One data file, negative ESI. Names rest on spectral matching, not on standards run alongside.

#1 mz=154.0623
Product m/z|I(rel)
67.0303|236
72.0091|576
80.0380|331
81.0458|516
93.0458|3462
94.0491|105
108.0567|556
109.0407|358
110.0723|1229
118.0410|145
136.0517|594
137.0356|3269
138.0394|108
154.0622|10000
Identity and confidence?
Neutral formula C6H9N3O2 ([M-H]-); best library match histidine, SMILES NC(Cc1cnc[nH]1)C(=O)O. Stereochemistry is not determined. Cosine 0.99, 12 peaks. Retention time: 0.7 min. CE 30.
Fragment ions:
  67.0303 C3H3N2- (C3H5NO2 lost)
  72.0091 C2H2NO2- (C4H6N2 lost)
  81.0458 C4H5N2- (C2H3NO2 lost)
  93.0458 C5H5N2- (CH3NO2 lost)
  108.0567 C5H6N3- (CH2O2 lost)
  109.0407 C5H5N2O- (CH3NO lost)
  110.0723 C5H8N3- (CO2 lost)
  118.0410 C6H4N3- (2 H2O lost)
  136.0517 C6H6N3O- (H2O lost)
  137.0356 C6H5N2O2- (NH3 lost)
  154.0622 precursor

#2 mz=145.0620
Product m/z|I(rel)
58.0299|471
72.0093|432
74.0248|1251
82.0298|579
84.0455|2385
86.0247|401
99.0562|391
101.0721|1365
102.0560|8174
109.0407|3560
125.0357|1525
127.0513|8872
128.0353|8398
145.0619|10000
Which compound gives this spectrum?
Level 2: Glutamine | C5H10N2O3 | [M-H]- | NC(=O)CCC(N)C(=O)O. Belongs to Organic acids and derivatives / Carboxylic acids and derivatives. Retention time: 0.8 min. CE 30.
Fragment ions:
  58.0299 C2H4NO- (C3H5NO2 lost)
  72.0093 C2H2NO2- (C3H7NO lost)
  74.0248 C2H4NO2- glycinate
  82.0298 C4H4NO- (CH5NO2 lost)
  84.0455 C4H6NO- (CH3NO2 lost)
  86.0247 C3H4NO2- (C2H5NO lost)
  99.0562 C4H7N2O- (CH2O2 lost)
  101.0721 C4H9N2O- (CO2 lost)
  102.0560 C4H8NO2- (HNCO lost)
  109.0407 C5H5N2O- (2 H2O lost)
  127.0513 C5H7N2O2- (H2O lost)
  128.0353 C5H6NO3- (NH3 lost)
  145.0619 precursor

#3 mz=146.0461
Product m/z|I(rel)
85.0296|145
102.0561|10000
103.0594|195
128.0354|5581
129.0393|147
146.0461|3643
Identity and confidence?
Composition C5H8NO4-; not identified further. Confidence 1.00. Retention time: 0.8 min. CE 30.
Fragment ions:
  102.0561 C4H8NO2- (CO2 lost)
  128.0354 C5H6NO3- (H2O lost)
  146.0461 precursor

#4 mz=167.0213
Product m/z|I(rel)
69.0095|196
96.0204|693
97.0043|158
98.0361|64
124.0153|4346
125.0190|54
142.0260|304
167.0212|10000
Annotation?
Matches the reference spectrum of Uric acid. Formula C5H4N4O3, ion [M-H]-, structure O=c1[nH]c(=O)c2[nH]c(=O)[nH]c2[nH]1. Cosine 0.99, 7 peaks. Retention time: 0.9 min. CE 30.
Fragment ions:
  69.0095 C2HN2O- (C3H2N2O2 lost)
  96.0204 C3H2N3O- (C2HNO2 lost)
  97.0043 C3HN2O2- (C2H2N2O lost)
  124.0153 C4H2N3O2- (HNCO lost)
  167.0212 precursor

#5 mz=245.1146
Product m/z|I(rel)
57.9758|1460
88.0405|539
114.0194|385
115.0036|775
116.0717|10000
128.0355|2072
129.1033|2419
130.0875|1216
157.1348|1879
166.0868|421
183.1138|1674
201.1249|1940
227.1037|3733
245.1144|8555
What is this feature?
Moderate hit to Val-Glu, CC(C)C(N)C(=O)NC(CCC(=O)O)C(=O)O; C10H18N2O5 as [M-H]-. The formula is firmer than the structure. (Organic acids and derivatives > Carboxylic acids and derivatives). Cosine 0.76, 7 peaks. Retention time: 0.9 min. CE 30.
Fragment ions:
  116.0717 C5H10NO2-
  128.0355 C5H6NO3-
  157.1348 C8H17N2O- (C2O4 lost)
  183.1138 C9H15N2O2- (CH2O3 lost)
  201.1249 C9H17N2O3- (CO2 lost)
  227.1037 C10H15N2O4- (H2O lost)
  245.1144 precursor

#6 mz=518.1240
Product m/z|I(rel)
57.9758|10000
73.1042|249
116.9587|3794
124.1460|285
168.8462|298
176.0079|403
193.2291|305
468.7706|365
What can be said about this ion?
Not annotated. Retention time: 0.9 min. CE 30.

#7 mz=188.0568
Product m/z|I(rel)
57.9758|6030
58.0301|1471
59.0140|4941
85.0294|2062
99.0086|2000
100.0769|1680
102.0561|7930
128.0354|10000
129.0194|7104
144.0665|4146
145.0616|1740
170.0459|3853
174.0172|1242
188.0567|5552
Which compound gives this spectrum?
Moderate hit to N-acetyl-dl-glutamic acid, CC(=O)NC(CCC(=O)O)C(=O)O; C7H11NO5 as [M-H]-. The formula is firmer than the structure. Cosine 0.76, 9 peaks. Retention time: 0.9 min. CE 30.
Fragment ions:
  58.0301 C2H4NO-
  59.0140 C2H3O2-
  100.0769 C5H10NO- (C2O4 lost)
  102.0561 C4H8NO2- (C3H2O3 lost)
  128.0354 C5H6NO3- (C2H4O2 lost)
  144.0665 C6H10NO3- (CO2 lost)
  170.0459 C7H8NO4- (H2O lost)
  188.0567 precursor

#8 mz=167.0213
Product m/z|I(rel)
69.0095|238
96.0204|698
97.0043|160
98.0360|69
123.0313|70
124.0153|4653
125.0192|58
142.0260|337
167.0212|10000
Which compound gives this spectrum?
[M-H]-, C5H4N4O3, O=c1[nH]c(=O)c2[nH]c(=O)[nH]c2[nH]1, Uric acid [level 2] Isomers are not excluded. Belongs to Imidazopyrimidines. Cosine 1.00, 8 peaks. Retention time: 1.3 min. CE 30.
Fragment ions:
  69.0095 C2HN2O- (C3H2N2O2 lost)
  96.0204 C3H2N3O- (C2HNO2 lost)
  97.0043 C3HN2O2- (C2H2N2O lost)
  123.0313 C4H3N4O- (CO2 lost)
  124.0153 C4H2N3O2- (HNCO lost)
  167.0212 precursor

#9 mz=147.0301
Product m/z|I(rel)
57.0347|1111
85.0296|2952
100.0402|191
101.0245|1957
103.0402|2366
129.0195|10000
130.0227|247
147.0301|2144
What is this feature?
C5H8O5, seen as [M-H]-. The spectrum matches 2-Hydroxyglutaric acid, O=C(O)C(O)CCC(=O)O (MSI level 2). Could also be 3-Hydroxyglutaric acid (O=C(O)CC(O)CC(=O)O). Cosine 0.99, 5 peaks. Retention time: 1.3 min. CE 30.
Fragment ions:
  57.0347 C3H5O- (C2H2O4 lost)
  85.0296 C4H5O2- (CH2O3 lost)
  101.0245 C4H5O3- (CH2O2 lost)
  103.0402 C4H7O3- (CO2 lost)
  129.0195 C5H5O4- (H2O lost)
  147.0301 precursor

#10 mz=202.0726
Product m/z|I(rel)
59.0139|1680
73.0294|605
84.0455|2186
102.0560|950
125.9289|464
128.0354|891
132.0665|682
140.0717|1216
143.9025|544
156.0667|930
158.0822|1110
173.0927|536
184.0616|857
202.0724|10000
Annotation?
Composition C8H12NO5-; not identified further. Likely class: Carboxylic acids and derivatives. Confidence 0.99. Retention time: 1.3 min. CE 30.
Fragment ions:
  59.0139 C2H3O2-
  73.0294 C3H5O2-
  84.0455 C4H6NO-
  102.0560 C4H8NO2-
  128.0354 C5H6NO3- (C3H6O2 lost)
  132.0665 C5H10NO3- (C3H2O2 lost)
  140.0717 C7H10NO2- (CH2O3 lost)
  156.0667 C7H10NO3- (CH2O2 lost)
  158.0822 C7H12NO3- (CO2 lost)
  184.0616 C8H10NO4- (H2O lost)
  202.0724 precursor

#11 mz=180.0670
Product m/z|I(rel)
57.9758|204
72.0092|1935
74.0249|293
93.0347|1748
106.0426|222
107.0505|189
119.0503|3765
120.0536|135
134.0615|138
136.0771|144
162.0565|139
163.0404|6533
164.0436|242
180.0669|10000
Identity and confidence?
[M-H]-, C9H11NO3, NC(Cc1ccc(O)cc1)C(=O)O, Tyrosine [level 2]. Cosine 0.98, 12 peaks. Retention time: 1.3 min. CE 30.
Fragment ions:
  72.0092 C2H2NO2-
  74.0249 C2H4NO2- glycinate
  93.0347 C6H5O- (C3H5NO2 lost)
  107.0505 C7H7O- (C2H3NO2 lost)
  119.0503 C8H7O- (CH3NO2 lost)
  134.0615 C8H8NO- (CH2O2 lost)
  136.0771 C8H10NO- (CO2 lost)
  162.0565 C9H8NO2- (H2O lost)
  163.0404 C9H7O3- (NH3 lost)
  180.0669 precursor

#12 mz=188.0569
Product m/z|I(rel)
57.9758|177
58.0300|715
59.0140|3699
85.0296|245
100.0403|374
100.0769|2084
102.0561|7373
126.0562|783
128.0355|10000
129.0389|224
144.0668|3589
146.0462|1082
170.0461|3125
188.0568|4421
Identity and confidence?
C7H11NO5, seen as [M-H]-. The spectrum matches N-acetyl-dl-glutamic acid, CC(=O)NC(CCC(=O)O)C(=O)O (MSI level 2). Regioisomers cannot be ruled out by MS2. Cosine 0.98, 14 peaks. Retention time: 1.3 min. CE 30.
Fragment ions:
  58.0300 C2H4NO-
  59.0140 C2H3O2- acetate or sugar cross-ring ion
  85.0296 C4H5O2-
  100.0403 C4H6NO2- (C3H4O3 lost)
  100.0769 C5H10NO- (C2O4 lost)
  102.0561 C4H8NO2- (C3H2O3 lost)
  126.0562 C6H8NO2- (CH2O3 lost)
  128.0355 C5H6NO3- (C2H4O2 lost)
  144.0668 C6H10NO3- (CO2 lost)
  146.0462 C5H8NO4- (C2H2O lost)
  170.0461 C7H8NO4- (H2O lost)
  188.0568 precursor

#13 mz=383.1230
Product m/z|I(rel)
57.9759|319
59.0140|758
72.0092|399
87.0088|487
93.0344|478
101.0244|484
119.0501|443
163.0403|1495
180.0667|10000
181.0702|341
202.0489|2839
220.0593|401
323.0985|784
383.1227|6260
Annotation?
Composition C18H20N2NaO6-; not identified further. This ion alone may not settle the call. Confidence 0.97. Retention time: 1.4 min. CE 30.
Fragment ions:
  59.0140 C2H3O2-
  87.0088 C3H3O3-
  93.0344 C6H5O-
  101.0244 C4H5O3-
  119.0501 C8H7O-
  163.0403 C9H7O3-
  180.0667 C9H10NO3-
  202.0489 C9H9NNaO3-
  220.0593 C9H11NNaO4-
  383.1227 precursor

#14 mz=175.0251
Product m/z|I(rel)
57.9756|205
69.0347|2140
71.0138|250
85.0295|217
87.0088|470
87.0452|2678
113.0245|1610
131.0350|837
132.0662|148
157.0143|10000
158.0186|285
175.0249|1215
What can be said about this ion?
Neutral formula C6H8O6 ([M-H]-); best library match Tricarballylic acid, SMILES O=C(O)CC(CC(=O)O)C(=O)O. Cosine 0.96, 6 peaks. Retention time: 1.4 min. CE 30.
Fragment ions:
  69.0347 C4H5O-
  71.0138 C3H3O2-
  85.0295 C4H5O2- (C2H2O4 lost)
  87.0452 C4H7O2- (C2O4 lost)
  113.0245 C5H5O3- (CH2O3 lost)
  131.0350 C5H7O4- (CO2 lost)
  157.0143 C6H5O5- (H2O lost)
  175.0249 precursor

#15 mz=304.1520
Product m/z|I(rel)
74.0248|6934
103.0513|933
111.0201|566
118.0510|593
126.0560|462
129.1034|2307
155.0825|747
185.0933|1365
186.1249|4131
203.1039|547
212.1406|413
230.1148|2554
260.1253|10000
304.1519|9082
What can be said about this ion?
Composition C12H22N3O6-; not identified further. Confidence 1.00. Retention time: 1.4 min. CE 30.
Fragment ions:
  74.0248 C2H4NO2-
  103.0513 C3H7N2O2-
  111.0201 C4H3N2O2-
  118.0510 C4H8NO3-
  126.0560 C6H8NO2-
  129.1034 C6H13N2O-
  155.0825 C7H11N2O2-
  185.0933 C8H13N2O3-
  186.1249 C8H16N3O2-
  203.1039 C8H15N2O4-
  212.1406 C10H18N3O2- (C2H4O4 lost)
  230.1148 C9H16N3O4- (C3H6O2 lost)
  260.1253 C10H18N3O5- (C2H4O lost)
  304.1519 precursor

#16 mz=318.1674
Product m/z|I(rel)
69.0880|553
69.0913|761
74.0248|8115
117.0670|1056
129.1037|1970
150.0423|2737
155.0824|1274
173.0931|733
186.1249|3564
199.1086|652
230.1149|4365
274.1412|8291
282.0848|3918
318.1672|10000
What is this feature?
C13H24N3O6-; most likely C13H25N3O6 as [M-H]-. No structure assigned. Confidence 0.94. Retention time: 1.4 min. CE 30.
Fragment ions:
  74.0248 C2H4NO2-
  117.0670 C4H9N2O2-
  129.1037 C6H13N2O-
  155.0824 C7H11N2O2-
  173.0931 C7H13N2O3-
  186.1249 C8H16N3O2-
  199.1086 C9H15N2O3-
  230.1149 C9H16N3O4- (C4H8O2 lost)
  274.1412 C11H20N3O5- (C2H4O lost)
  318.1672 precursor

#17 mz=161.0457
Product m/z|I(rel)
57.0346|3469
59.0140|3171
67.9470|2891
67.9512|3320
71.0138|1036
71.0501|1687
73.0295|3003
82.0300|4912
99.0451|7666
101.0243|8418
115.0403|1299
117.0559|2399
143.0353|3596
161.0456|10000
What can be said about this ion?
Composition C6H9O5-; not identified further. Likely class: Fatty Acyls. Confidence 1.00. Retention time: 1.5 min. CE 30.
Fragment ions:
  57.0346 C3H5O-
  59.0140 C2H3O2-
  71.0138 C3H3O2- (C3H6O3 lost)
  71.0501 C4H7O- (C2H2O4 lost)
  73.0295 C3H5O2- (C3H4O3 lost)
  99.0451 C5H7O2- (CH2O3 lost)
  101.0243 C4H5O3- (C2H4O2 lost)
  115.0403 C5H7O3- (CH2O2 lost)
  117.0559 C5H9O3- (CO2 lost)
  143.0353 C6H7O4- (H2O lost)
  161.0456 precursor

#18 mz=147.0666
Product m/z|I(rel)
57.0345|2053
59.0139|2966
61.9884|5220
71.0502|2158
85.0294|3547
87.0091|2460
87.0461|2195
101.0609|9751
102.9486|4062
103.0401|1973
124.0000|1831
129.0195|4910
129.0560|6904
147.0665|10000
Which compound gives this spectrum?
Composition C6H11O4-; not identified further. Confidence 1.00. Retention time: 1.6 min. CE 30.
Fragment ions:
  57.0345 C3H5O- (C3H6O3 lost)
  59.0139 C2H3O2- (C4H8O2 lost)
  71.0502 C4H7O- (C2H4O3 lost)
  85.0294 C4H5O2- (C2H6O2 lost)
  87.0091 C3H3O3- (C3H8O lost)
  87.0461 C4H7O2- (C2H4O2 lost)
  101.0609 C5H9O2- (CH2O2 lost)
  103.0401 C4H7O3- (C2H4O lost)
  129.0560 C6H9O3- (H2O lost)
  147.0665 precursor

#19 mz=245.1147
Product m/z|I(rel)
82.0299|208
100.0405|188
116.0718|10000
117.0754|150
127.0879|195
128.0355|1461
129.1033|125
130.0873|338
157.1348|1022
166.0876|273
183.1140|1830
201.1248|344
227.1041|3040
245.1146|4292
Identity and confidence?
C10H18N2O5, [M-H]-: Val-Glu or an isomer (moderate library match). CC(C)C(N)C(=O)NC(CCC(=O)O)C(=O)O. Class: Organic acids and derivatives / Carboxylic acids and derivatives. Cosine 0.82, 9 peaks. Retention time: 1.6 min. CE 30.
Fragment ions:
  100.0405 C4H6NO2-
  116.0718 C5H10NO2-
  128.0355 C5H6NO3-
  157.1348 C8H17N2O- (C2O4 lost)
  183.1140 C9H15N2O2- (CH2O3 lost)
  201.1248 C9H17N2O3- (CO2 lost)
  227.1041 C10H15N2O4- (H2O lost)
  245.1146 precursor

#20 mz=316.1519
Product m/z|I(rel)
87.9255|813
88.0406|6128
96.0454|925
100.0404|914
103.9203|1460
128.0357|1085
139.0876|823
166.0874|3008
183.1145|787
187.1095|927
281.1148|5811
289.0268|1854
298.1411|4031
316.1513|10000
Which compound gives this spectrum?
C13H22N3O6-; most likely C13H23N3O6 as [M-H]-. No structure assigned. Confidence 0.99. Retention time: 1.6 min. CE 30.
Fragment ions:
  88.0406 C3H6NO2-
  96.0454 C5H6NO-
  100.0404 C4H6NO2-
  128.0357 C5H6NO3-
  139.0876 C7H11N2O-
  166.0874 C9H12NO2-
  183.1145 C9H15N2O2-
  187.1095 C8H15N2O3-
  281.1148 C13H17N2O5- (H2O + NH3 lost)
  298.1411 C13H20N3O5- (H2O lost)
  316.1513 precursor
Possible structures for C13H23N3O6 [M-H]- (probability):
  Asp-Ile-Ala, CCC(C)C(NC(=O)C(N)CC(=O)O)C(=O)NC(C)C(=O)O: 8%
  Asp-Leu-Ala, CC(C)CC(NC(=O)C(N)CC(=O)O)C(=O)NC(C)C(=O)O: 5%
  other: 87%

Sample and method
Mass spectrometer: Thermo Scientific Q Exactive Plus
